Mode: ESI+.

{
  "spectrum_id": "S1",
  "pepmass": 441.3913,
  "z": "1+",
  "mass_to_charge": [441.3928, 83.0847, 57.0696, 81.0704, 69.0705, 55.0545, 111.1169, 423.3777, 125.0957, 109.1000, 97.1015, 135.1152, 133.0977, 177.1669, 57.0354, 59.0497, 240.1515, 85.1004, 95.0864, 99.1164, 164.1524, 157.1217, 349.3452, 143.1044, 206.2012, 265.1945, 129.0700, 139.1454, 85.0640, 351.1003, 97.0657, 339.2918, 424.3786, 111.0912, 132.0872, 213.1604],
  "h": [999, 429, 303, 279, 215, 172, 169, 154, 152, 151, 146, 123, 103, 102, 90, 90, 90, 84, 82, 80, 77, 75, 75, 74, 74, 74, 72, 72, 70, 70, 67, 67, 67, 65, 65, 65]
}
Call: Likely formula C27H52O4 ([M+H]+, ion C27H53O4+). Confidence 0.94. RT 1570 s.
Peak formulas, by exact mass: 55.0545: C4H7+; 57.0696: C4H9+; 59.0497: C3H7O+; 69.0705: C5H9+; 81.0704: C6H9+; 83.0847: C6H11+; 85.0640: C5H9O+; 85.1004: C6H13+; 97.1015: C7H13+; 99.1164: C7H15+; 109.1000: C8H13+; 111.1169: C8H15+; 125.0957: C8H13O+; 129.0700: C10H9+; 157.1217: C9H17O2+; 349.3452: C24H45O+; 441.3928: C27H53O4+ precursor

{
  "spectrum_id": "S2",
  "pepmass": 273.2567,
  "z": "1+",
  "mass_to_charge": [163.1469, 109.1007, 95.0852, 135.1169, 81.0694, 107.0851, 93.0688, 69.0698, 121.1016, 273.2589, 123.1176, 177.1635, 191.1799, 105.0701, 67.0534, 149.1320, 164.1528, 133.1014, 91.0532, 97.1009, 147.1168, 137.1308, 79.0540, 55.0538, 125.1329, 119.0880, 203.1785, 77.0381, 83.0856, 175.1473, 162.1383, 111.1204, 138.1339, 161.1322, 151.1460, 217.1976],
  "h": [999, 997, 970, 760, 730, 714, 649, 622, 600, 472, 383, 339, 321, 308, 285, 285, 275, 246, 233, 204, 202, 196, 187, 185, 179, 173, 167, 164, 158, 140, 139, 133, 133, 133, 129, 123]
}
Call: Ion formula C20H33+; adduct and structure open. Confidence 1.00. RT 1501 s.
Peak formulas, by exact mass: 55.0538: C4H7+; 67.0534: C5H7+; 69.0698: C5H9+; 77.0381: C6H5+; 79.0540: C6H7+; 81.0694: C6H9+; 83.0856: C6H11+; 91.0532: C7H7+; 93.0688: C7H9+; 95.0852: C7H11+; 97.1009: C7H13+; 105.0701: C8H9+; 107.0851: C8H11+; 109.1007: C8H13+; 121.1016: C9H13+; 125.1329: C9H17+; 133.1014: C10H13+; 135.1169: C10H15+; 147.1168: C11H15+; 149.1320: C11H17+; 161.1322: C12H17+; 163.1469: C12H19+; 175.1473: C13H19+; 177.1635: C13H21+; 191.1799: C14H23+; 203.1785: C15H23+; 273.2589: C20H33+ precursor

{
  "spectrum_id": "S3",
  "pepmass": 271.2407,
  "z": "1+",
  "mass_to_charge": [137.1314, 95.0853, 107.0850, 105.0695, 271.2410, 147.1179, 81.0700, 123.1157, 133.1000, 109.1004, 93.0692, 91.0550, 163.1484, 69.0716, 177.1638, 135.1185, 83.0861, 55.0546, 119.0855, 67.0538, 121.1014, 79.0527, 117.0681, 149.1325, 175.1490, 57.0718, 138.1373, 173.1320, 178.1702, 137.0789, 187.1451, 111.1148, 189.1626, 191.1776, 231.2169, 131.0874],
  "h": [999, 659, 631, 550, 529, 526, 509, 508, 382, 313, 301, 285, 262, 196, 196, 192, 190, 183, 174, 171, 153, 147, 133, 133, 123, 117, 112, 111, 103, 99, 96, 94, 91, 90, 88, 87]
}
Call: Ion formula C20H31+; adduct and structure open. Confidence 1.00. RT 1500 s.
Peak formulas, by exact mass: 55.0546: C4H7+; 67.0538: C5H7+; 81.0700: C6H9+; 83.0861: C6H11+; 91.0550: C7H7+; 93.0692: C7H9+; 95.0853: C7H11+; 105.0695: C8H9+; 107.0850: C8H11+; 109.1004: C8H13+; 119.0855: C9H11+; 121.1014: C9H13+; 123.1157: C9H15+; 133.1000: C10H13+; 137.1314: C10H17+; 149.1325: C11H17+; 163.1484: C12H19+; 173.1320: C13H17+; 177.1638: C13H21+; 189.1626: C14H21+; 271.2410: C20H31+ precursor

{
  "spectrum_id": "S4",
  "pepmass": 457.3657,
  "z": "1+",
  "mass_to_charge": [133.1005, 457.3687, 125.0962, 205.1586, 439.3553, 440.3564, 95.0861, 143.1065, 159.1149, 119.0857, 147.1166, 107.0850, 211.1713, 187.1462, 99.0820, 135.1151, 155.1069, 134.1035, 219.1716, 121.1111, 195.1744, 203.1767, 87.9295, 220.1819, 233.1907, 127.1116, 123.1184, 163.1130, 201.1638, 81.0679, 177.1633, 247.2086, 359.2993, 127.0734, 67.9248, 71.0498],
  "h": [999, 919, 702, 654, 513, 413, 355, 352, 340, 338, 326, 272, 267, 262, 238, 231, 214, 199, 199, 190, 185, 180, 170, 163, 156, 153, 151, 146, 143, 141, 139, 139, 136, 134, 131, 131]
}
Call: Ion formula C30H49O3+; adduct and structure open. Confidence 1.00. RT 1424 s.
Peak formulas, by exact mass: 71.0498: C4H7O+; 95.0861: C7H11+; 107.0850: C8H11+; 119.0857: C9H11+; 125.0962: C8H13O+; 127.1116: C8H15O+; 133.1005: C10H13+; 143.1065: C8H15O2+; 147.1166: C11H15+; 155.1069: C9H15O2+; 177.1633: C13H21+; 195.1744: C13H23O+; 201.1638: C15H21+; 205.1586: C14H21O+; 220.1819: C15H24O+•; 439.3553: C30H47O2+; 457.3687: C30H49O3+ precursor
Ranked candidates for C30H48O3 [M+H]+: niloticin, CC(CC(O)C1OC1(C)C)C1CCC2(C)C3=CCC4C(C)(C)C(=O)CCC4(C)C3CCC12C (13%); none of these (87%)

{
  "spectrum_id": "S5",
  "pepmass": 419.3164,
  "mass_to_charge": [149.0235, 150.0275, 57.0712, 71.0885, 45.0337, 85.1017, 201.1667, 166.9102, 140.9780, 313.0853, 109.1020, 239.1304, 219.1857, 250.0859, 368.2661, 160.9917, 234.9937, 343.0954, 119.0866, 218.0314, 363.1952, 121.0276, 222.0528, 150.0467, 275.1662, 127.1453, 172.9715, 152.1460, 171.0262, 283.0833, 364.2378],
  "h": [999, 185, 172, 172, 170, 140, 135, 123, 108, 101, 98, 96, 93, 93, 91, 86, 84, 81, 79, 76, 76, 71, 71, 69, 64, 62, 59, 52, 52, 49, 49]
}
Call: Unknown. RT 1406 s.

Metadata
Sample origin: Nepenthes x ventrata
MS platform: Bruker Daltonics maXis series
Study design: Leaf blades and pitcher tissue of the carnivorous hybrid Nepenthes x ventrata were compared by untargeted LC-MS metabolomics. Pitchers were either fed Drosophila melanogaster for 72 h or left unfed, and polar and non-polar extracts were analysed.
Sample: material: leaf blade; extract: polar (methanol buffer); treatment: fed Drosophila melanogaster; time: 72 h; method: concentrated injection, positive mode
Dataset: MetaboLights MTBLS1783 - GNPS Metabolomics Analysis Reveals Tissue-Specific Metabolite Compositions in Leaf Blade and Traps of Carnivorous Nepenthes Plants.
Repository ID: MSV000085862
